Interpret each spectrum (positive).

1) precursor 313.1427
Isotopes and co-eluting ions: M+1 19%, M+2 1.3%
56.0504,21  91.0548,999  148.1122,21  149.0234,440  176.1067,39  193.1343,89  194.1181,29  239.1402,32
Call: Unassigned. It comes off at 862 s. Collision energy 35.

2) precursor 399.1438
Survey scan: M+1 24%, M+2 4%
97.0289,678 [C5H5O2+]  102.0553,472 [C4H8NO2+]  136.0617,903  185.9410,63  250.0932,999 [C10H12N5O3+]
Call: Ion formula C15H23N6O5S+; adduct and structure open. Class: 5'-deoxyribonucleosides. It comes off at 585 s. Collision energy 35.

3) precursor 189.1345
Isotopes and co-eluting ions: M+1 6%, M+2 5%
70.0658,383 [C4H8N+]  72.0818,42 [C4H10N+]  74.0719,355  106.8739,37  107.0611,67  115.0878,113 [C5H11N2O+ (C2H6N2O lost)]  116.0709,668 [C5H10NO2+ (piece *CCCC(N)C(=O)O)]  128.9542,65  129.8256,36  130.0873,133  133.0985,74 [C5H13N2O2+ (piece *NCCCC(N)C(=O)O)]  144.1129,319 [C6H14N3O+ (CH3NO lost)]  148.0876,69  158.0936,157 [C6H12N3O2+ (CH5N lost)]  172.1092,175 [C7H14N3O2+ (NH3 lost)]  189.1348,999 [C7H17N4O2+ (precursor)]
Call: Neutral formula C7H16N4O2 ([M+H]+); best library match Targinine, SMILES NC(CCCNC(=N)NC)C(=O)O. Stereochemistry is not determined. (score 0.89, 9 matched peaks). It comes off at 698 s. Collision energy 35.

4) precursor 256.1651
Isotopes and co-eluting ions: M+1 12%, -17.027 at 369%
56.0505,32  87.8638,34  89.0606,85  165.1401,66  166.9758,69  176.1077,39  193.1337,999 [C11H17N2O+ (CH5NO2 lost)]  212.0334,145  212.1294,89 [C11H18NO3+ (CH4N2 lost)]  221.1305,56  239.1393,645 [C12H19N2O3+ (NH3 lost)]  241.7810,27
Call: Ion C12H22N3O3+, likely [M+NH4]+ of C12H18N2O3; structure open. It comes off at 869 s. Collision energy 35.

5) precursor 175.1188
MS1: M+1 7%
60.0564,371  70.0658,599 [C4H8N+]  72.0814,42 [C4H10N+]  112.0874,87 [C5H10N3+ (CH5NO2 lost)]  114.1030,23 [C5H12N3+ (CH3NO2 lost)]  115.0867,19 [C5H11N2O+ (CH4N2O lost)]  116.0382,15  116.0709,708 [C5H10NO2+ (piece *CCCC(N)C(=O)O)]  130.0976,295 [C5H12N3O+ (CH3NO lost)]  157.1082,51 [C6H13N4O+ (H2O lost)]  158.0924,279 [C6H12N3O2+ (NH3 lost)]  175.1190,999 [C6H15N4O2+ (precursor)]
Call: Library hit: Arginine; C6H14N4O2; [M+H]+; N=C(N)NCCCC(N)C(=O)O. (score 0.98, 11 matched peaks). It comes off at 783 s. Collision energy 35.

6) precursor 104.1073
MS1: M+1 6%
58.0659,9 [C3H8N+ dimethyliminium]  60.0816,87 [C3H10N+ protonated trimethylamine]  86.0603,8  104.1074,999 [C5H14NO+ (precursor)]
Call: Choline, C[N+](C)(C)CCO; C5H14NO, [M]+. No standard was run. Class: Organonitrogen compounds. It comes off at 639 s. Collision energy 35.
Possible structures for C5H14NO [M]+ (probability): Choline, C[N+](C)(C)CCO 0.93 | none of these 0.07

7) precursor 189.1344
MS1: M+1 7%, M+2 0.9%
60.0564,54  84.0814,329 [C5H10N+]  86.0970,52 [C5H12N+]  126.1028,104 [C6H12N3+ (CH5NO2 lost)]  130.0863,325 [C6H12NO2+ (piece *CCCCC(N)C(=O)O)]  144.1131,934 [C6H14N3O+ (CH3NO lost)]  155.0812,24  172.1080,306 [C7H14N3O2+ (NH3 lost)]  189.1346,999 [C7H17N4O2+ (precursor)]
Call: Neutral formula C7H16N4O2 ([M+H]+); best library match Homoarginine, SMILES N=C(N)NCCCCC(N)C(=O)O. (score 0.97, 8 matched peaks). It comes off at 803 s. Collision energy 35.

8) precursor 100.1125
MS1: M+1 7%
55.0551,134 [C4H7+ (C2H7N lost)]  83.0861,999 [C6H11+ (NH3 lost)]  100.1125,309 [C6H14N+ (precursor)]
Call: Ion formula C6H14N+; adduct and structure open. Class: Organonitrogen compounds. It comes off at 670 s. Collision energy 35.

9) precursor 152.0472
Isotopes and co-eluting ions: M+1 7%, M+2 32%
58.0659,80 [C3H8N+ (C3H3KO lost)]  59.0497,28 [C3H7O+ (C3H4KN lost)]  59.0738,85  116.8534,29  129.0104,32  135.1028,30  152.0473,999 [C6H11KNO+ (precursor)]
Call: Ion formula C6H11KNO+; adduct and structure open. This ion alone may not settle the call. It comes off at 893 s. Collision energy 35.

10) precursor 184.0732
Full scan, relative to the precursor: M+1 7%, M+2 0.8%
60.0814,56 [C3H10N+ protonated trimethylamine]  86.0970,362 [C5H12N+ (H3PO4 lost)]  98.9850,14  125.0001,299 [C2H6O4P+ (C3H9N lost)]  142.9384,37  184.0735,999 [C5H15NO4P+ (precursor)]
Call: Phosphocholine, C[N+](C)(C)CCOP(=O)([O-])O; C5H15NO4P, [M]+. No standard was run. It comes off at 639 s. Collision energy 35.
Possible structures for C5H14NO4P [M]+ (probability): Phosphocholine, C[N+](C)(C)CCOP(=O)([O-])O 0.96 | none of these 0.04

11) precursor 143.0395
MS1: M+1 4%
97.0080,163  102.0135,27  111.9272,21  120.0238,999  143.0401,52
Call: Not annotated. It comes off at 961 s. Collision energy 35.

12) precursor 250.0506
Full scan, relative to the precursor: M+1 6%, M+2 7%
138.9819,141  160.9669,999 [C3H6KO3S+ (C4H11NO lost)]  178.1944,155  250.0518,525 [C7H17KNO4S+ (precursor)]
Call: Ion formula C7H17KNO4S+; adduct and structure open. This ion alone may not settle the call. It comes off at 599 s. Collision energy 35.

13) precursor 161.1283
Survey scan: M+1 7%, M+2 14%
68.9919,20  84.0814,999 [C5H10N+ (C2H7NO2 lost)]  98.0970,77 [C6H12N+ (CH5NO2 lost)]  116.1077,33 [C6H14NO+ (CH3NO lost)]  130.0863,816 [C6H12NO2+ (CH5N lost)]  144.1028,51 [C7H14NO2+ (NH3 lost)]  161.1284,278 [C7H17N2O2+ (precursor)]
Call: [M+H]+ of N-Methyllysine (C7H16N2O2); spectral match. CNCCCCC(N)C(=O)O. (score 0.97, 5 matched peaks). It comes off at 719 s. Collision energy 35.

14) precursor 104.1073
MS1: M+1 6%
58.0658,8 [C3H8N+ dimethyliminium]  60.0815,85 [C3H10N+ protonated trimethylamine]  86.0605,12  104.1074,999 [C5H14NO+ (precursor)]
Call: Choline, C[N+](C)(C)CCO; C5H14NO, [M]+. No standard was run. Class: Organonitrogen compounds. It comes off at 615 s. Collision energy 35.
Possible structures for C5H14NO [M]+ (probability): Choline, C[N+](C)(C)CCO 0.92 | none of these 0.08

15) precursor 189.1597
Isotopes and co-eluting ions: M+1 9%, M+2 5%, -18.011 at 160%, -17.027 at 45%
60.0815,236 [C3H10N+]  70.0660,150 [C4H8N+]  74.0721,78  84.0813,729 [C5H10N+]  106.9051,44  107.0609,67  116.0713,144 [C5H10NO2+ (C4H11N lost)]  128.9540,84  130.0864,999 [C6H12NO2+ (C3H9N lost)]  144.1134,53  172.1082,108  189.1594,517 [C9H21N2O2+ (precursor)]
Call: Ion formula C9H21N2O2+; adduct and structure open. Class: Carboxylic acids and derivatives. It comes off at 681 s. Collision energy 35.

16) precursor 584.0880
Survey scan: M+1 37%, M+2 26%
97.0288,999 [C5H5O2+]  113.0349,24 [C4H5N2O2+]  176.9946,21 [C5H6O5P+]  227.0663,36 [C9H11N2O5+]
Call: C15H24N2O17P2, seen as [M+NH4]+. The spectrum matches Uridine diphosphate glucose, C1(CO)OC(OP(=O)(O)OP(=O)(O)OCC2OC(n3ccc(O)nc3=O)C(O)C2O)C(O)C(O)C1O (MSI level 2). Stereochemistry is not determined. Belongs to Pyrimidine nucleotides. It comes off at 564 s. Collision energy 35.

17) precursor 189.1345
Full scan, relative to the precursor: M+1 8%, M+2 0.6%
60.0564,59  84.0813,313 [C5H10N+]  86.0969,51 [C5H12N+]  126.1027,105 [C6H12N3+ (CH5NO2 lost)]  130.0863,345 [C6H12NO2+ (piece *CCCCC(N)C(=O)O)]  144.1131,958 [C6H14N3O+ (CH3NO lost)]  147.1131,19 [C6H15N2O2+ (CH2N2 lost)]  155.0815,23  172.1080,288 [C7H14N3O2+ (NH3 lost)]  189.1346,999 [C7H17N4O2+ (precursor)]
Call: Level 2: Homoarginine | C7H16N4O2 | [M+H]+ | N=C(N)NCCCCC(N)C(=O)O Stereochemistry is not determined. It comes off at 827 s. Collision energy 35.

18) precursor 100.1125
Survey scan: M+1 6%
55.0550,98 [C4H7+ (C2H7N lost)]  83.0861,999 [C6H11+ (NH3 lost)]  100.1125,312 [C6H14N+ (precursor)]
Call: Ion formula C6H14N+; adduct and structure open. It comes off at 695 s. Collision energy 35.

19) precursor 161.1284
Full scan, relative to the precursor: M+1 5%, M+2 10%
72.0814,73  84.0814,999 [C5H10N+ (C2H7NO2 lost)]  98.0968,73 [C6H12N+ (CH5NO2 lost)]  116.1076,35 [C6H14NO+ (CH3NO lost)]  130.0864,745 [C6H12NO2+ (CH5N lost)]  144.1020,80 [C7H14NO2+ (NH3 lost)]  161.1284,207 [C7H17N2O2+ (precursor)]
Call: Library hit: N-Methyllysine; C7H16N2O2; [M+H]+; C(=O)(O)C(N)CCCCNC. Regioisomers cannot be ruled out by MS2. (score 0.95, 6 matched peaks). It comes off at 695 s. Collision energy 35.

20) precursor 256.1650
89.0604,70  133.0862,53  165.1395,43 [C10H17N2+ (C2H5NO3 lost)]  166.9752,60  193.1335,999 [C11H17N2O+ (CH5NO2 lost)]  212.0332,131  212.1288,105 [C11H18NO3+ (CH4N2 lost)]  221.1295,61 [C12H17N2O2+ (H2O + NH3 lost)]  230.2402,33  239.1389,591 [C12H19N2O3+ (NH3 lost)]
Call: Ion C12H22N3O3+, likely [M+NH4]+ of C12H18N2O3; structure open. It comes off at 817 s. Collision energy 35.

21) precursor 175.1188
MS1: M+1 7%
60.0564,328  70.0658,616 [C4H8N+]  72.0814,38 [C4H10N+]  88.0222,70  112.0873,96 [C5H10N3+ (CH5NO2 lost)]  114.1029,15 [C5H12N3+ (CH3NO2 lost)]  115.0869,20 [C5H11N2O+ (CH4N2O lost)]  116.0709,650 [C5H10NO2+ (piece *CCCC(N)C(=O)O)]  130.0322,82  130.0976,249 [C5H12N3O+ (CH3NO lost)]  157.1084,42 [C6H13N4O+ (H2O lost)]  158.0924,272 [C6H12N3O2+ (NH3 lost)]  175.1191,999 [C6H15N4O2+ (precursor)]
Call: C6H14N4O2, seen as [M+H]+. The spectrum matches Arginine, N=C(N)NCCCC(N)C(=O)O (MSI level 2). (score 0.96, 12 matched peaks). It comes off at 806 s. Collision energy 35.

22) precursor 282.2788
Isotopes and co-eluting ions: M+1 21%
69.0706,581 [C5H9+]  81.0706,425 [C6H9+]  83.0861,999 [C6H11+]  86.0601,294 [C4H8NO+]  97.1017,908 [C7H13+]  109.1019,442 [C8H13+]  111.0809,411 [C7H11O+]  111.1172,455 [C8H15+]  121.1016,389 [C9H13+]  137.9692,371  140.1756,334  151.9014,303  247.2438,392 [C18H31+ (H2O + NH3 lost)]
Call: Ion formula C18H36NO+; adduct and structure open. It comes off at 699 s. Collision energy 35.

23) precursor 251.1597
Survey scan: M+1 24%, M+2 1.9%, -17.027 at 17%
70.0658,302 [C4H8N+]  72.0815,999 [C4H10N+]  85.0293,69 [C4H5O2+]  89.1076,104 [C4H13N2+]  114.0918,271 [C6H12NO+]  131.1181,118 [C6H15N2O+]  144.1020,67 [C7H14NO2+]  145.8472,58  149.0241,76  159.0985,90  187.0936,297  198.1124,823 [C10H16NO3+ (2 H2O + NH3 lost)]  205.1034,725  215.1397,219 [C10H19N2O3+ (2 H2O lost)]  216.1229,345 [C10H18NO4+ (H2O + NH3 lost)]  234.1321,344
Call: Ion C10H23N2O5+, likely [M+H]+ of C10H22N2O5; structure open. Class: Organooxygen compounds. It comes off at 763 s. Collision energy 35.
Possible structures for C10H22N2O5 [M+H]+ (probability): NCCCCNCC(=O)C(O)C(O)C(O)CO (in silico) 0.05 | NCCCCNC1C(O)OC(CO)C(O)C1O (in silico) 0.04 | NCCCCNCC1(O)OC(CO)C(O)C1O (in silico) 0.04 | NCCCCNC(C=O)C(O)C(O)C(O)CO (in silico) 0.03 | none of these 0.84

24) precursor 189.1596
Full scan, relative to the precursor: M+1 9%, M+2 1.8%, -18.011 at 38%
60.0816,223 [C3H10N+]  84.0813,736 [C5H10N+]  130.0863,999 [C6H12NO2+ (C3H9N lost)]  144.1381,40  189.1598,532 [C9H21N2O2+ (precursor)]
Call: Ion formula C9H21N2O2+; adduct and structure open. It comes off at 656 s. Collision energy 35.

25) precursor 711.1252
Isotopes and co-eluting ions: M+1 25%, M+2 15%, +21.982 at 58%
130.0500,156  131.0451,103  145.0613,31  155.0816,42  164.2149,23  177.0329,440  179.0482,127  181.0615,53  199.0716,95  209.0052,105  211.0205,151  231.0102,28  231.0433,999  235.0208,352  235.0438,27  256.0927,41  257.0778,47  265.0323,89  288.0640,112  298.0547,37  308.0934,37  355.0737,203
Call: Not annotated. It comes off at 619 s. Collision energy 35.

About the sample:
Source: Mus musculus
MS platform: Thermo Q Exactive Orbitrap
Material: fetal heart
Health: diabetic pregnancy (hyperglycemic)
Treatment: 13C-glucose infusion of dam for 3 hours
Genotype: Akita diabetic dam
Time: embryonic day 12
Sample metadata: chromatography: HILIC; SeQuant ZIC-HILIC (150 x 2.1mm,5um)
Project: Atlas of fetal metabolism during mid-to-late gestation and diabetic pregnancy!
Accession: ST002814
